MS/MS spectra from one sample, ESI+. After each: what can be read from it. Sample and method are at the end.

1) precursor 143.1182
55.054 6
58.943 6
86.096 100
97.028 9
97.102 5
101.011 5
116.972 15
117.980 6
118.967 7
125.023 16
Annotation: Ion formula C7H15N2O+; adduct and structure open. Confidence 1.00. Retention 2.4 min.
Peak formulas, by exact mass: 86.096 C5H12N+ (C2H3NO lost); 55.054 C4H7+ (C3H8N2O lost)

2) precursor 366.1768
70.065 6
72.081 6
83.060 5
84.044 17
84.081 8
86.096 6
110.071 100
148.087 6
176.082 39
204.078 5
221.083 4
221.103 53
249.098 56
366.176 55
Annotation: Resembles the [M+H]+ spectrum of Pglu-his-pro (O=C1CCC(C(=O)NC(Cc2cnc[nH]2)C(=O)N2CCCC2C(=O)O)N1, m/z 364.1615); the precursor differs by +H2. That gives C16H23N5O5 ([M+H]+). Suggests two more hydrogens (a reduced form). Retention 2.9 min.
Peak formulas, by exact mass: 366.176 C16H24N5O5+ precursor; 249.098 C11H13N4O3+; 221.103 C10H13N4O2+; 176.082 C9H10N3O+; 148.087 C8H10N3+; 110.071 C5H8N3+; 84.044 C4H6NO+; 83.060 C4H7N2+; 72.081 C4H10N+; 70.065 C4H8N+

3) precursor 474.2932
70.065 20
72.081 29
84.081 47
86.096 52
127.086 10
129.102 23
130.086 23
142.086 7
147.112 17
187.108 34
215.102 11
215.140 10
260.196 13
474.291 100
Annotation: C21H40N5O7+; most likely C21H39N5O7 as [M+H]+. No structure assigned. Confidence 0.92. Retention 3.0 min.
Peak formulas, by exact mass: 474.291 C21H40N5O7+ precursor; 215.140 C10H19N2O3+; 215.102 C9H15N2O4+; 187.108 C8H15N2O3+; 147.112 C6H15N2O2+; 142.086 C7H12NO2+; 130.086 C6H12NO2+; 129.102 C6H13N2O+; 127.086 C6H11N2O+; 86.096 C5H12N+; 84.081 C5H10N+; 72.081 C4H10N+; 70.065 C4H8N+

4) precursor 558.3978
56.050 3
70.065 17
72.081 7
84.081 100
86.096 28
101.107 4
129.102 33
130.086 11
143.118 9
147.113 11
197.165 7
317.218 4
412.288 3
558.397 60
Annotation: C26H52N7O6+; most likely C26H51N7O6 as [M+H]+. No structure assigned. Confidence 0.99. Retention 3.1 min.
Peak formulas, by exact mass: 558.397 C26H52N7O6+ precursor; 197.165 C11H21N2O+; 147.113 C6H15N2O2+; 143.118 C7H15N2O+; 130.086 C6H12NO2+; 129.102 C6H13N2O+; 101.107 C5H13N2+; 86.096 C5H12N+; 84.081 C5H10N+; 72.081 C4H10N+; 70.065 C4H8N+

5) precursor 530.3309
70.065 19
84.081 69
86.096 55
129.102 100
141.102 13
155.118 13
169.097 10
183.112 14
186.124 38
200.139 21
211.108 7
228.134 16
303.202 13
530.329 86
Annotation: C23H44N7O7+; most likely C23H43N7O7 as [M+H]+. No structure assigned. Confidence 0.99. Retention 3.2 min.
Peak formulas, by exact mass: 530.329 C23H44N7O7+ precursor; 303.202 C13H27N4O4+; 228.134 C10H18N3O3+; 211.108 C10H15N2O3+; 200.139 C9H18N3O2+; 186.124 C8H16N3O2+; 183.112 C9H15N2O2+; 169.097 C8H13N2O2+; 155.118 C8H15N2O+; 141.102 C7H13N2O+; 129.102 C6H13N2O+; 86.096 C5H12N+; 84.081 C5H10N+; 70.065 C4H8N+

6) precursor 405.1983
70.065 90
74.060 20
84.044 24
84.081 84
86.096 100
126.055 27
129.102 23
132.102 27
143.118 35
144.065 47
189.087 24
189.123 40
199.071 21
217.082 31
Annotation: C16H29N4O8+; most likely C16H28N4O8 as [M+H]+. No structure assigned. Confidence 0.99. Retention 3.2 min.
Possible structures for C16H28N4O8 [M+H]+ (probability): 0.11 CCC(C)C(NC(=O)CNC(=O)C(NC(=O)C(N)CC(=O)O)C(C)O)C(=O)O (in silico); 0.89 not listed
Peak formulas, by exact mass: 217.082 C8H13N2O5+; 199.071 C8H11N2O4+; 189.123 C8H17N2O3+; 189.087 C7H13N2O4+; 144.065 C6H10NO3+; 143.118 C7H15N2O+; 132.102 C6H14NO2+; 129.102 C6H13N2O+; 126.055 C6H8NO2+; 86.096 C5H12N+; 84.081 C5H10N+; 84.044 C4H6NO+; 74.060 C3H8NO+; 70.065 C4H8N+

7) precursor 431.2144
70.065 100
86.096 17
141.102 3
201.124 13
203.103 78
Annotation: C18H31N4O8+; most likely C18H30N4O8 as [M+H]+. No structure assigned. Class: Polypeptides. Confidence 1.00. Retention 3.2 min.
Possible structures for C18H30N4O8 [M+H]+ (probability): 0.11 CCC(C)C(NC(=O)C(N)CC(=O)O)C(=O)N1CCCC1C(=O)NC(CO)C(=O)O (in silico); 0.06 CC(C)CC(NC(=O)C(N)CC(=O)O)C(=O)N1CCCC1C(=O)NC(CO)C(=O)O (in silico); 0.83 not listed
Peak formulas, by exact mass: 203.103 C8H15N2O4+; 201.124 C9H17N2O3+; 86.096 C5H12N+; 70.065 C4H8N+

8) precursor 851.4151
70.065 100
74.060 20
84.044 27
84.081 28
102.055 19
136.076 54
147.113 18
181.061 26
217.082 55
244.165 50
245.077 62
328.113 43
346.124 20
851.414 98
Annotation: C38H59N8O14+; most likely C38H58N8O14 as [M+H]+. No structure assigned. Confidence 0.94. Retention 3.3 min.
Possible structures for C38H58N8O14 [M+H]+ (probability): 0.15 CC(C)C(NC(=O)C(Cc1ccc(O)cc1)NC(=O)C(NC(=O)C(CCC(=O)O)NC(=O)C(N)CC(=O)O)C(C)O)C(=O)N1CCCC1C(=O)NC(CCCCN)C(=O)O (in silico); 0.85 not listed
Peak formulas, by exact mass: 851.414 C38H59N8O14+ precursor; 245.077 C9H13N2O6+; 244.165 C11H22N3O3+; 217.082 C8H13N2O5+; 181.061 C8H9N2O3+; 147.113 C6H15N2O2+; 136.076 C8H10NO+; 102.055 C4H8NO2+; 84.081 C5H10N+; 84.044 C4H6NO+; 74.060 C3H8NO+; 70.065 C4H8N+

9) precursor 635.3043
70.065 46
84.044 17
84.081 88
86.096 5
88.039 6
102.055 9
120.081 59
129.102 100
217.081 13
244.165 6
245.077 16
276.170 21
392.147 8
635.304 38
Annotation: C29H43N6O10+; most likely C29H42N6O10 as [M+H]+. No structure assigned. Confidence 0.96. Retention 3.4 min.
Possible structures for C29H42N6O10 [M+H]+ (probability): 0.20 NCCCCC(NC(=O)C(Cc1ccccc1)NC(=O)C(CCC(=O)O)NC(=O)C(N)CC(=O)O)C(=O)N1CCCC1C(=O)O (in silico); 0.80 not listed
Peak formulas, by exact mass: 635.304 C29H43N6O10+ precursor; 245.077 C9H13N2O6+; 244.165 C11H22N3O3+; 217.081 C8H13N2O5+; 129.102 C6H13N2O+; 120.081 C8H10N+; 102.055 C4H8NO2+; 88.039 C3H6NO2+; 86.096 C5H12N+; 84.081 C5H10N+; 84.044 C4H6NO+; 70.065 C4H8N+

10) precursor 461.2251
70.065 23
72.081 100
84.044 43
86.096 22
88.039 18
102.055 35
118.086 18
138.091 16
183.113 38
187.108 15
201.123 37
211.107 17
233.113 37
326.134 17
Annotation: C19H33N4O9+; most likely C19H32N4O9 as [M+H]+. No structure assigned. Confidence 0.98. Retention 3.4 min.
Possible structures for C19H32N4O9 [M+H]+ (probability): 0.17 CC(C)C(NC(=O)C(CC(=O)O)NC(=O)C(NC(=O)C(N)CCC(=O)O)C(C)C)C(=O)O (in silico); 0.83 not listed
Peak formulas, by exact mass: 326.134 C14H20N3O6+; 233.113 C9H17N2O5+; 211.107 C10H15N2O3+; 201.123 C9H17N2O3+; 187.108 C8H15N2O3+; 183.113 C9H15N2O2+; 138.091 C8H12NO+; 118.086 C5H12NO2+; 102.055 C4H8NO2+; 88.039 C3H6NO2+; 86.096 C5H12N+; 84.044 C4H6NO+; 72.081 C4H10N+; 70.065 C4H8N+

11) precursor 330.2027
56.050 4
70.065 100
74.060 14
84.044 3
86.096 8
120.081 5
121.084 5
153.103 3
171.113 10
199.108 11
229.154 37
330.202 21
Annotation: C15H28N3O5+; most likely C15H27N3O5 as [M+H]+. No structure assigned. Confidence 0.98. Retention 3.5 min.
Possible structures for C15H27N3O5 [M+H]+ (probability): 0.50 Thr-Pro-Ile, CCC(C)C(NC(=O)C1CCCN1C(=O)C(N)C(C)O)C(=O)O; 0.09 Thr-Pro-Leu, CC(C)CC(NC(=O)C1CCCN1C(=O)C(N)C(C)O)C(=O)O; 0.41 not listed
Peak formulas, by exact mass: 330.202 C15H28N3O5+ precursor; 229.154 C11H21N2O3+; 199.108 C9H15N2O3+; 171.113 C8H15N2O2+; 120.081 C8H10N+; 86.096 C5H12N+; 74.060 C3H8NO+; 70.065 C4H8N+

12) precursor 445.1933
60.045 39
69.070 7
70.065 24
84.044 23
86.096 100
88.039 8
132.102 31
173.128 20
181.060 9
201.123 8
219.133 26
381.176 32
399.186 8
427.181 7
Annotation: C18H29N4O9+; most likely C18H28N4O9 as [M+H]+. No structure assigned. Confidence 0.92. Retention 3.6 min.
Possible structures for C18H28N4O9 [M+H]+ (probability): 0.16 CCC(C)C(NC(=O)C(CO)NC(=O)C(CC(=O)O)NC(=O)C1CCC(=O)N1)C(=O)O (in silico); 0.84 not listed
Peak formulas, by exact mass: 427.181 C18H27N4O8+ (H2O lost); 399.186 C17H27N4O7+ (CH2O2 lost); 381.176 C17H25N4O6+ (CH2O2 + H2O lost); 219.133 C9H19N2O4+; 201.123 C9H17N2O3+; 181.060 C8H9N2O3+; 173.128 C8H17N2O2+; 132.102 C6H14NO2+; 88.039 C3H6NO2+; 86.096 C5H12N+; 84.044 C4H6NO+; 70.065 C4H8N+; 69.070 C5H9+; 60.045 C2H6NO+

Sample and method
Species: Homo sapiens
MS platform: Q Exactive
Treatment: after Trikafta
Clinical group: cystic fibrosis
Project: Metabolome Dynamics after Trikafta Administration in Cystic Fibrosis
